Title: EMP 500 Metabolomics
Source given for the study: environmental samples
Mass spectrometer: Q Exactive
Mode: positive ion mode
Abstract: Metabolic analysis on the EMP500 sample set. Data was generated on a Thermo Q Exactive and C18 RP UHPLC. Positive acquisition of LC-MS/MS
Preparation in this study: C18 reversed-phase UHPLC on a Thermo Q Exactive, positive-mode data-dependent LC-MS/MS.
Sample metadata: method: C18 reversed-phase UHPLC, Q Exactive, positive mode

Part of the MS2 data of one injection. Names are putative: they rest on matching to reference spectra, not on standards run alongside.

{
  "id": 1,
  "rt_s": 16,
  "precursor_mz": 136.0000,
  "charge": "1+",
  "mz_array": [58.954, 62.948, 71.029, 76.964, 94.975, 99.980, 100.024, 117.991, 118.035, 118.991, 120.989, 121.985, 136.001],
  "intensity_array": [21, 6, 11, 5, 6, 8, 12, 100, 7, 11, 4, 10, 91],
  "ion": ["", "", "", "", "C2NaO3+", "", "", "C4HNNaO2+", "", "", "", "C3HNNaO3+", "precursor"]
}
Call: Composition C4H3NNaO3+; not identified further. May be an in-source fragment. Estimated probability 0.92.

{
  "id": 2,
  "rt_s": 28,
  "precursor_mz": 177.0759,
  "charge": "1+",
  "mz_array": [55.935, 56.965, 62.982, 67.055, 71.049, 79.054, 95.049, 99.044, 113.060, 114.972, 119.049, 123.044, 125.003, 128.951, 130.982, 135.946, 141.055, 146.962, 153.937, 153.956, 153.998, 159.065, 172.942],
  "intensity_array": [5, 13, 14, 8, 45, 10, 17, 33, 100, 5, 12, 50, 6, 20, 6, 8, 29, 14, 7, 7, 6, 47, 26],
  "ion": ["", "", "", "C5H7+", "C4H7O+", "C6H7+", "C6H7O+", "C5H7O2+", "C6H9O2+", "", "", "C7H7O2+", "", "", "", "", "C7H9O3+", "", "", "", "", "C7H11O4+", ""]
}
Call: Ion C7H13O5+, likely [M+H]+ of C7H12O5; structure open. Estimated probability 0.99.

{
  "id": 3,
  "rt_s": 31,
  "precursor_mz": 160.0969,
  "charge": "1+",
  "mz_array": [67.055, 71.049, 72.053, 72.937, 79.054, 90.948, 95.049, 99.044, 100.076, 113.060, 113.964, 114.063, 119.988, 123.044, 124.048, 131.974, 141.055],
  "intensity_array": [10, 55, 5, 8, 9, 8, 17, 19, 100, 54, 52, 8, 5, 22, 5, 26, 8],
  "ion": ["C5H7+", "C4H7O+", "", "", "C6H7+", "", "C6H7O+", "C5H7O2+", "", "C6H9O2+", "", "", "", "", "", "", ""]
}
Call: Composition C7H14NO3+; not identified further. Estimated probability 1.00.

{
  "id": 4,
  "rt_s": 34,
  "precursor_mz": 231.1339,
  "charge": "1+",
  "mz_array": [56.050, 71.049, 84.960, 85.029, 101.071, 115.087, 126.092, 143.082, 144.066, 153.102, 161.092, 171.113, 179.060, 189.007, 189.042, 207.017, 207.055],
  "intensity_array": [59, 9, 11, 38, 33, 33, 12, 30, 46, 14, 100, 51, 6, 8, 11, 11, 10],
  "ion": ["C3H6N+", "C4H7O+", "", "C4H5O2+", "C4H9N2O+", "C5H11N2O+", "C7H12NO+", "C6H11N2O2+", "C6H10NO3+", "C8H13N2O+", "C6H13N2O3+", "C8H15N2O2+", "", "", "", "", ""]
}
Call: Composition C10H19N2O4+; not identified further. Estimated probability 1.00.

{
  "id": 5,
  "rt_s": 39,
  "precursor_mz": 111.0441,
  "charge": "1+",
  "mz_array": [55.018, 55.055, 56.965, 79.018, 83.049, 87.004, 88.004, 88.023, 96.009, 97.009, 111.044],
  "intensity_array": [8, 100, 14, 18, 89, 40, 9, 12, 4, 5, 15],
  "ion": ["C3H3O+", "C4H7+", "", "C5H3O+", "C5H7O+", "", "", "", "", "", "precursor"]
}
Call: Composition C6H7O2+; not identified further. May be an in-source fragment. Estimated probability 0.98.

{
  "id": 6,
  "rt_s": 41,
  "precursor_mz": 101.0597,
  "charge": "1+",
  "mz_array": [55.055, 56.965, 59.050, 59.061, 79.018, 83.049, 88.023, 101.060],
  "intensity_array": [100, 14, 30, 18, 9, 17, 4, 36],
  "ion": ["C4H7+", "", "C3H7O+", "", "", "C5H7O+", "", "precursor"]
}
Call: Level 2: 5-valerolactone | C5H8O2 | [M+H]+ | O=C1CCCCO1

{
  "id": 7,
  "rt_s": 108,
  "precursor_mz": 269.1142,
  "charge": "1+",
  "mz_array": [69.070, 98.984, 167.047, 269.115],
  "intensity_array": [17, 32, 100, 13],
  "ion": ["C5H9+", "", "C10H8NaO+", "precursor"]
}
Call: Composition C15H18NaO3+; not identified further. This ion alone may not settle the call. Estimated probability 0.93.

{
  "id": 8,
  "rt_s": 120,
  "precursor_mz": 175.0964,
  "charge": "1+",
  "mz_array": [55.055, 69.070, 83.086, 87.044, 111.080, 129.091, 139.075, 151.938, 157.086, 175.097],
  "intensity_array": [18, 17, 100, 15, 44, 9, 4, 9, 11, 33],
  "ion": ["C4H7+", "C5H9+", "C6H11+", "", "C7H11O+", "C7H13O2+", "C8H11O2+", "", "C8H13O3+", "precursor"]
}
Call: Suberic acid, C8H14O4, [M+H]+, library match (level 2). SMILES O=C(O)CCCCCCC(=O)O

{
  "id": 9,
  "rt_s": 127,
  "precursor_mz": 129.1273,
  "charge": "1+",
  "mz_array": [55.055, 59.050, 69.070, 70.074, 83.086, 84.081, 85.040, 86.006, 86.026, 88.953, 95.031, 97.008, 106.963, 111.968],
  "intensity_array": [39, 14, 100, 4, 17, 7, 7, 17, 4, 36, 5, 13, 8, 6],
  "ion": ["C4H7+", "C3H7O+", "C5H9+", "", "C6H11+", "", "", "", "", "", "", "", "", ""]
}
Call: Ion C8H17O+, likely [M+H]+ of C8H16O; structure open. Estimated probability 0.94.

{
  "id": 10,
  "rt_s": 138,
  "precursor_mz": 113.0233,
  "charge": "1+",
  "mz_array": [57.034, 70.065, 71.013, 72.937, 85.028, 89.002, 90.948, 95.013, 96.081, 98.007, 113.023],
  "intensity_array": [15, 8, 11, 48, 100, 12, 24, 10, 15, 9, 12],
  "ion": ["C3H5O+", "", "C3H3O2+", "", "C4H5O2+", "", "", "C5H3O2+", "", "", "precursor"]
}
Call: Composition C5H5O3+; not identified further. Estimated probability 0.99.

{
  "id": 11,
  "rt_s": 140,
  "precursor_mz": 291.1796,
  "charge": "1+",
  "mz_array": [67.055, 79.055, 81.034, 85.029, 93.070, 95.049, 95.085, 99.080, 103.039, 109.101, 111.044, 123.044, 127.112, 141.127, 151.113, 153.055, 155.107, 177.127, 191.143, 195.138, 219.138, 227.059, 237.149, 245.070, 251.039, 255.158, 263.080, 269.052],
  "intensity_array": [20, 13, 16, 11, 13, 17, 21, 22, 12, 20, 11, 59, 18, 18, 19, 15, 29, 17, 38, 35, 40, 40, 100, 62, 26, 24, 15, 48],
  "ion": ["C5H7+", "C6H7+", "C5H5O+", "C4H5O2+", "C7H9+", "C6H7O+", "C7H11+", "C6H11O+", "C4H7O3+", "C8H13+", "C6H7O2+", "C7H7O2+", "C8H15O+", "C9H17O+", "C10H15O+", "C8H9O3+", "C9H15O2+", "C12H17O+", "C13H19O+", "C12H19O2+", "C14H19O2+", "", "C14H21O3+", "", "", "C14H23O4+", "", ""]
}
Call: Ion C14H27O6+, likely [M+H]+ of C14H26O6; structure open. Estimated probability 0.94.

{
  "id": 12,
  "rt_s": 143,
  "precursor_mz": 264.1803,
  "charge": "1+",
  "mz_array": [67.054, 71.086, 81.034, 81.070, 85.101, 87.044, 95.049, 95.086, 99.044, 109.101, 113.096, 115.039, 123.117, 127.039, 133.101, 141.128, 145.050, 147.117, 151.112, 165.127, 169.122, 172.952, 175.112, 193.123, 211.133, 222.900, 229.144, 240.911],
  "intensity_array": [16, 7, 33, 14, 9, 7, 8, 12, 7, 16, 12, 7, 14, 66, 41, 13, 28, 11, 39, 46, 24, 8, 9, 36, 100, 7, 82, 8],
  "ion": ["C5H7+", "C5H11+", "C5H5O+", "C6H9+", "C6H13+", "C4H7O2+", "C6H7O+", "C7H11+", "C5H7O2+", "C8H13+", "C7H13O+", "C5H7O3+", "C9H15+", "C6H7O3+", "C10H13+", "C9H17O+", "C6H9O4+", "C11H15+", "C10H15O+", "C11H17O+", "C10H17O2+", "", "C12H15O+", "C12H17O2+", "C12H19O3+", "", "C12H21O4+", ""]
}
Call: Ion C12H26NO5+, likely [M+NH4]+ of C12H22O5; structure open. Estimated probability 0.98.
